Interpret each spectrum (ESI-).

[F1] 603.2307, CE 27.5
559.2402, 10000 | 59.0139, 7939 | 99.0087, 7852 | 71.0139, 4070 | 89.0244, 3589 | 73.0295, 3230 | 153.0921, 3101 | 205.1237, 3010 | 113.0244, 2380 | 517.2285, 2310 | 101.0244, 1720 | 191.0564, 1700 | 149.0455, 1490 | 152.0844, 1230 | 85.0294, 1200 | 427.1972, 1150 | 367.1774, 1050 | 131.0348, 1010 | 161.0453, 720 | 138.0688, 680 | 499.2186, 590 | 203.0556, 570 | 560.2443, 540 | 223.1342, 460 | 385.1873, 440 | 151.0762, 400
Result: C27H39O15-; most likely C27H40O15 as [M-H]-. No structure assigned. Confidence 0.98.
Possible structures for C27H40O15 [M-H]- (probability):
  CC1=CC(=O)CC(C)(C)C1(O)C=CC(C)OC1OC(COC(=O)CC(=O)O)C(O)C(O)C1OC1OCC(O)(CO)C1O (in silico) (11%)
  none of these (89%)
Peak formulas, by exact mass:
  59.0139 C2H3O2-
  71.0139 C3H3O2-
  73.0295 C3H5O2-
  85.0294 C4H5O2-
  89.0244 C3H5O3-
  99.0087 C4H3O3-
  101.0244 C4H5O3-
  113.0244 C5H5O3-
  131.0348 C5H7O4-
  149.0455 C5H9O5-
  151.0762 C9H11O2-
  152.0844 C9H12O2-•
  153.0921 C9H13O2-
  161.0453 C6H9O5-
  191.0564 C7H11O6-
  203.0556 C8H11O6-
  205.1237 C13H17O2-
  223.1342 C13H19O3-
  385.1873 C19H29O8-
  427.1972 C21H31O9- (C6H8O6 lost)
  499.2186 C24H35O11- (C3H4O4 lost)
  517.2285 C24H37O12- (C3H2O3 lost)
  559.2402 C26H39O13- (CO2 lost)

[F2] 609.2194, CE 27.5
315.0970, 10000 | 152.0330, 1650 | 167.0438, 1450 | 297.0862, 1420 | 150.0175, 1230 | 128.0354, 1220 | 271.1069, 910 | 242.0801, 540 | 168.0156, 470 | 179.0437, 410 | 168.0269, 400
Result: No annotation.

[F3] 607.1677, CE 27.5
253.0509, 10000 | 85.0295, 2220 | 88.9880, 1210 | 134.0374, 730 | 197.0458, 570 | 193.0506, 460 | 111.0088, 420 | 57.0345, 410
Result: The ion is C28H31O15-. Confidence 0.98.
Peak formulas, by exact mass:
  57.0345 C3H5O-
  85.0295 C4H5O2-
  88.9880 C2HO4-
  111.0088 C5H3O3-
  193.0506 C10H9O4-
  197.0458 C9H9O5-
  253.0509 C15H9O4-

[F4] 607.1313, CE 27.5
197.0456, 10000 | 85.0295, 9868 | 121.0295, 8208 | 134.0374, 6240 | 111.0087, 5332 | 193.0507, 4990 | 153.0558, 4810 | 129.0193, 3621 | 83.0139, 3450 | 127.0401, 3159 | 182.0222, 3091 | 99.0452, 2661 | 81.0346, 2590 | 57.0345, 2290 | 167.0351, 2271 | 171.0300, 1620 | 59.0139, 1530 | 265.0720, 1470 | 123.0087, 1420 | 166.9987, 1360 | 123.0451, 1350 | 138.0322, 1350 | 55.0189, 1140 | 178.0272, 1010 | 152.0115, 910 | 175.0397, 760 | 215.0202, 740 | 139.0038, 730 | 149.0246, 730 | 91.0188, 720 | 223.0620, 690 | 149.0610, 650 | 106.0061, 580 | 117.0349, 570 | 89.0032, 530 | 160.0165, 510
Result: C27H27O16-; most likely C27H28O16 as [M-H]-. No structure assigned. Confidence 0.99.
Peak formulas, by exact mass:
  55.0189 C3H3O-
  57.0345 C3H5O-
  59.0139 C2H3O2-
  81.0346 C5H5O-
  83.0139 C4H3O2-
  85.0295 C4H5O2-
  99.0452 C5H7O2-
  111.0087 C5H3O3-
  117.0349 C8H5O-
  121.0295 C7H5O2-
  123.0451 C7H7O2-
  127.0401 C6H7O3-
  129.0193 C5H5O4-
  134.0374 C8H6O2-•
  138.0322 C7H6O3-•
  149.0246 C8H5O3-
  149.0610 C9H9O2-
  153.0558 C8H9O3-
  167.0351 C8H7O4-
  171.0300 C7H7O5-
  175.0397 C10H7O3-
  178.0272 C9H6O4-•
  182.0222 C8H6O5-•
  193.0507 C10H9O4-
  197.0456 C9H9O5-
  215.0202 C8H7O7-
  265.0720 C13H13O6-

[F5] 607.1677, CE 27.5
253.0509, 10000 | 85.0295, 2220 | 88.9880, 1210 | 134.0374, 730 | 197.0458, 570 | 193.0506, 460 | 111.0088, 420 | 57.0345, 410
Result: The ion is C28H31O15-. Confidence 0.98.
Peak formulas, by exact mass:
  57.0345 C3H5O-
  85.0295 C4H5O2-
  88.9880 C2HO4-
  111.0088 C5H3O3-
  193.0506 C10H9O4-
  197.0458 C9H9O5-
  253.0509 C15H9O4-

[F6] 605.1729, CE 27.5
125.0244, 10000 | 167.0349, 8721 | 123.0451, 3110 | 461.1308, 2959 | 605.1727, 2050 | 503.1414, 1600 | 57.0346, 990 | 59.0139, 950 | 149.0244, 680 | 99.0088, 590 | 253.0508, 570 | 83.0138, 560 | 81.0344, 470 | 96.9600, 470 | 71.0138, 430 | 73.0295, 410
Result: C25H33O17-; most likely C25H34O17 as [M-H]-. No structure assigned. Confidence 0.99.
Possible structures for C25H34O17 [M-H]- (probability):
  CC(=O)c1c(O)cc(OC2OC(COC(=O)CC(C)(O)CC(=O)O)C(O)C(O)C2OC2OCC(O)(CO)C2O)cc1O (in silico) (21%)
  none of these (79%)
Peak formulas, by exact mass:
  57.0346 C3H5O-
  59.0139 C2H3O2-
  71.0138 C3H3O2-
  73.0295 C3H5O2-
  81.0344 C5H5O-
  83.0138 C4H3O2-
  99.0088 C4H3O3-
  123.0451 C7H7O2-
  125.0244 C6H5O3-
  149.0244 C8H5O3-
  167.0349 C8H7O4-
  253.0508 C15H9O4-
  461.1308 C19H25O13- (C6H8O4 lost)
  503.1414 C21H27O14- (C4H6O3 lost)
  605.1727 precursor

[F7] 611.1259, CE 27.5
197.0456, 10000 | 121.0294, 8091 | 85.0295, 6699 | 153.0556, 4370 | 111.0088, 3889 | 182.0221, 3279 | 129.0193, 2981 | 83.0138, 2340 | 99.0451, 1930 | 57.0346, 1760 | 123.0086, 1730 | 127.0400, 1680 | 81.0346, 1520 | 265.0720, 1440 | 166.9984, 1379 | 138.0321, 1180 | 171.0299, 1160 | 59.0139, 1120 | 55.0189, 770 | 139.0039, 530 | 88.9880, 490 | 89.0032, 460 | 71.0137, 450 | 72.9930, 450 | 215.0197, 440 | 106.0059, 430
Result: Ion formula probably C26H27O17-. Confidence 0.67.
Peak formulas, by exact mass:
  55.0189 C3H3O-
  57.0346 C3H5O-
  59.0139 C2H3O2-
  71.0137 C3H3O2-
  72.9930 C2HO3-
  81.0346 C5H5O-
  83.0138 C4H3O2-
  85.0295 C4H5O2-
  88.9880 C2HO4-
  99.0451 C5H7O2-
  111.0088 C5H3O3-
  121.0294 C7H5O2-
  127.0400 C6H7O3-
  129.0193 C5H5O4-
  138.0321 C7H6O3-•
  153.0556 C8H9O3-
  171.0299 C7H7O5-
  182.0221 C8H6O5-•
  197.0456 C9H9O5-
  215.0197 C8H7O7-
  265.0720 C13H13O6-

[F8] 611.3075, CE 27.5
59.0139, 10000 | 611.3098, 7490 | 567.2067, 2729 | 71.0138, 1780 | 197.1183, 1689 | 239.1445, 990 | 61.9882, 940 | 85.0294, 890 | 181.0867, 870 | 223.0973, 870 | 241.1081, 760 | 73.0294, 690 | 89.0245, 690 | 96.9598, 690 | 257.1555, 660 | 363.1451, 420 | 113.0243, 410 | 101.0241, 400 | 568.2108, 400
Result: The ion is C31H47O12-. Confidence 0.91.
Peak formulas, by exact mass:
  59.0139 C2H3O2-
  71.0138 C3H3O2-
  73.0294 C3H5O2-
  85.0294 C4H5O2-
  89.0245 C3H5O3-
  101.0241 C4H5O3-
  113.0243 C5H5O3-
  181.0867 C10H13O3-
  197.1183 C11H17O3-
  223.0973 C12H15O4-
  239.1445 C17H19O-
  241.1081 C12H17O5-
  257.1555 C17H21O2-
  363.1451 C19H23O7-
  611.3098 precursor

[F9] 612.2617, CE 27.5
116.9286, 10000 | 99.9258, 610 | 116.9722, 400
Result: Unknown.

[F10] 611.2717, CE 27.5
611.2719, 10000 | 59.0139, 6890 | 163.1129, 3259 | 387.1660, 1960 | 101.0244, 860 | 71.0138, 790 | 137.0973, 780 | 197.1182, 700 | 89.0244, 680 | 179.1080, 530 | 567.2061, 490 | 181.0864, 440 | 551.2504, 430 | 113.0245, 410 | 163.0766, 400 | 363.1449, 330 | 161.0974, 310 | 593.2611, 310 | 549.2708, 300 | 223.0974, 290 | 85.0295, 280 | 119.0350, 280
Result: C30H43O13-; most likely C30H44O13 as [M-H]-. No structure assigned. Confidence 0.99.
Peak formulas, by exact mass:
  59.0139 C2H3O2-
  71.0138 C3H3O2-
  85.0295 C4H5O2-
  89.0244 C3H5O3-
  101.0244 C4H5O3-
  113.0245 C5H5O3-
  119.0350 C4H7O4-
  137.0973 C9H13O-
  161.0974 C11H13O-
  163.0766 C10H11O2-
  163.1129 C11H15O-
  179.1080 C11H15O2-
  181.0864 C10H13O3-
  197.1182 C11H17O3-
  223.0974 C12H15O4-
  363.1449 C19H23O7-
  387.1660 C18H27O9-
  549.2708 C29H41O10- (CH2O3 lost)
  551.2504 C28H39O11- (C2H4O2 lost)
  567.2061 C27H35O13- (C3H8 lost)
  593.2611 C30H41O12- (H2O lost)
  611.2719 precursor

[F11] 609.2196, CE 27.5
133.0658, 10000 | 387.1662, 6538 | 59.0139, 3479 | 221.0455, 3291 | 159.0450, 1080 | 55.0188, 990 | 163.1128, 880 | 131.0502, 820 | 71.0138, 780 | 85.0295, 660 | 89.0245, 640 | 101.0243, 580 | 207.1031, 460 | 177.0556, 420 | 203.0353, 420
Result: The ion is C29H37O14-. Confidence 0.95.
Peak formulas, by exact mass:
  55.0188 C3H3O-
  59.0139 C2H3O2-
  71.0138 C3H3O2-
  85.0295 C4H5O2-
  89.0245 C3H5O3-
  101.0243 C4H5O3-
  131.0502 C9H7O-
  133.0658 C9H9O-
  159.0450 C10H7O2-
  163.1128 C11H15O-
  177.0556 C10H9O3-
  203.0353 C11H7O4-
  207.1031 C12H15O3-
  221.0455 C11H9O5-
  387.1662 C18H27O9-

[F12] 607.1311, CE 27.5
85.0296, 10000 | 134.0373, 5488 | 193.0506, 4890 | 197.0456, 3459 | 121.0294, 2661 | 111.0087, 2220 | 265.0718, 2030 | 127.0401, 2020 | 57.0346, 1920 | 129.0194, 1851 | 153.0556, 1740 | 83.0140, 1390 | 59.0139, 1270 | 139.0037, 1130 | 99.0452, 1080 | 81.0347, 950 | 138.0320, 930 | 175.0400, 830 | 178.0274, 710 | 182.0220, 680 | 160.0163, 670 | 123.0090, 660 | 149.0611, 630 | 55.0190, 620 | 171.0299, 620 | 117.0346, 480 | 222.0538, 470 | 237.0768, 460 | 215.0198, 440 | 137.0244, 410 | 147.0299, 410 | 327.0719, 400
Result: C27H27O16-; most likely C27H28O16 as [M-H]-. No structure assigned. Confidence 1.00.
Peak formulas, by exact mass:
  55.0190 C3H3O-
  57.0346 C3H5O-
  59.0139 C2H3O2-
  81.0347 C5H5O-
  83.0140 C4H3O2-
  85.0296 C4H5O2-
  99.0452 C5H7O2-
  111.0087 C5H3O3-
  117.0346 C8H5O-
  121.0294 C7H5O2-
  127.0401 C6H7O3-
  129.0194 C5H5O4-
  134.0373 C8H6O2-•
  137.0244 C7H5O3-
  147.0299 C5H7O5-
  149.0611 C9H9O2-
  153.0556 C8H9O3-
  171.0299 C7H7O5-
  175.0400 C10H7O3-
  193.0506 C10H9O4-
  197.0456 C9H9O5-
  215.0198 C8H7O7-
  237.0768 C12H13O5-
  265.0718 C13H13O6-
  327.0719 C14H15O9-

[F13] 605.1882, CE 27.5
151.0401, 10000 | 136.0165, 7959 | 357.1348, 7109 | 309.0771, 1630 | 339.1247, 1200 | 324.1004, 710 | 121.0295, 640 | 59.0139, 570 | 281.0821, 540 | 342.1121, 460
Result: C29H33O14-; most likely C29H34O14 as [M-H]-. No structure assigned. Likely class: Lignan glycosides. Confidence 0.97.
Possible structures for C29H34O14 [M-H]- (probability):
  COc1cc(C2OCC3C(c4ccc(OC5OC(COC(=O)CC(=O)O)C(O)C(O)C5O)c(OC)c4)OCC23)ccc1O (in silico) (22%)
  none of these (78%)
Peak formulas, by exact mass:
  59.0139 C2H3O2-
  121.0295 C7H5O2-
  136.0165 C7H4O3-•
  151.0401 C8H7O3-
  281.0821 C17H13O4-
  309.0771 C18H13O5-
  339.1247 C20H19O5-
  357.1348 C20H21O6-

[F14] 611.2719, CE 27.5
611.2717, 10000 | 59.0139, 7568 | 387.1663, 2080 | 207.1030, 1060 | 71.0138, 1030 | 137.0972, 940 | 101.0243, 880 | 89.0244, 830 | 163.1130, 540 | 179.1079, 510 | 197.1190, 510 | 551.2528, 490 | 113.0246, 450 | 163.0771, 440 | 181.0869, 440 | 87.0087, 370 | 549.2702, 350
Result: C30H43O13-; most likely C30H44O13 as [M-H]-. No structure assigned. Confidence 0.99.
Peak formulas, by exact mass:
  59.0139 C2H3O2-
  71.0138 C3H3O2-
  87.0087 C3H3O3-
  89.0244 C3H5O3-
  101.0243 C4H5O3-
  113.0246 C5H5O3-
  137.0972 C9H13O-
  163.0771 C10H11O2-
  163.1130 C11H15O-
  179.1079 C11H15O2-
  181.0869 C10H13O3-
  197.1190 C11H17O3-
  207.1030 C12H15O3-
  387.1663 C18H27O9-
  549.2702 C29H41O10- (CH2O3 lost)
  611.2717 precursor

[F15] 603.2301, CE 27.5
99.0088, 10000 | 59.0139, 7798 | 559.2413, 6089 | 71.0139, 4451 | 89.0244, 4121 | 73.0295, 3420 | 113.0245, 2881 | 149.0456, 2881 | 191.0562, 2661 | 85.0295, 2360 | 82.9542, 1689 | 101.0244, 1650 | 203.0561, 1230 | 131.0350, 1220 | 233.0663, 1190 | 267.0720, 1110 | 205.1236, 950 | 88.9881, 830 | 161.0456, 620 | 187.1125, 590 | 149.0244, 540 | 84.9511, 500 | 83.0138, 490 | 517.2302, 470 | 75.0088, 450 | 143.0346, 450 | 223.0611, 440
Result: C27H39O15-; most likely C27H40O15 as [M-H]-. No structure assigned. Confidence 0.96.
Possible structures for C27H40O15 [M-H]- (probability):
  CC1=CC(=O)CC(C)(C)C1(O)C=CC(C)OC1OC(COC(=O)CC(=O)O)C(O)C(O)C1OC1OCC(O)(CO)C1O (in silico) (11%)
  none of these (89%)
Peak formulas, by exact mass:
  59.0139 C2H3O2-
  71.0139 C3H3O2-
  73.0295 C3H5O2-
  75.0088 C2H3O3-
  83.0138 C4H3O2-
  85.0295 C4H5O2-
  88.9881 C2HO4-
  89.0244 C3H5O3-
  99.0088 C4H3O3-
  101.0244 C4H5O3-
  113.0245 C5H5O3-
  131.0350 C5H7O4-
  143.0346 C6H7O4-
  149.0244 C8H5O3-
  149.0456 C5H9O5-
  161.0456 C6H9O5-
  187.1125 C13H15O-
  191.0562 C7H11O6-
  203.0561 C8H11O6-
  205.1236 C13H17O2-
  223.0611 C11H11O5-
  233.0663 C9H13O7-
  267.0720 C9H15O9-
  517.2302 C24H37O12- (C3H2O3 lost)

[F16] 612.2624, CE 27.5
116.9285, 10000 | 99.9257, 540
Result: Unknown.

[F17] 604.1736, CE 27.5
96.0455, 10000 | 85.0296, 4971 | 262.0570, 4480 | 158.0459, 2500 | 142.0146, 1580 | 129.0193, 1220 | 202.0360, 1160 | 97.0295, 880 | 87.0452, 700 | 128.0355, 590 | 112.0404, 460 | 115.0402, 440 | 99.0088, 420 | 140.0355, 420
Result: The ion is C21H34NO19-. Confidence 0.97.
Peak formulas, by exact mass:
  85.0296 C4H5O2-
  87.0452 C4H7O2-
  96.0455 C5H6NO-
  97.0295 C5H5O2-
  99.0088 C4H3O3-
  112.0404 C5H6NO2-
  115.0402 C5H7O3-
  128.0355 C5H6NO3-
  129.0193 C5H5O4-
  140.0355 C6H6NO3-
  142.0146 C5H4NO4-
  158.0459 C6H8NO4-
  202.0360 C7H8NO6-
  262.0570 C9H12NO8-

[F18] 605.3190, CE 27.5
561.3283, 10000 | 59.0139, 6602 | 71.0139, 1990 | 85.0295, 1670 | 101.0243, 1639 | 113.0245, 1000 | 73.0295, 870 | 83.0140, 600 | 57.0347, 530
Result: C29H49O13-; most likely C29H50O13 as [M-H]-. No structure assigned. Likely class: Prenol lipids. Confidence 0.93.
Peak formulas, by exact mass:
  57.0347 C3H5O-
  59.0139 C2H3O2-
  71.0139 C3H3O2-
  73.0295 C3H5O2-
  83.0140 C4H3O2-
  85.0295 C4H5O2-
  101.0243 C4H5O3-
  113.0245 C5H5O3-
  561.3283 C28H49O11- (CO2 lost)

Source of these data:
Organism listed for the study: Glycine max
Mass spectrometer: Q Exactive
Study: Reference metabolome of Glycine max, several tissues, redundant spectra removed
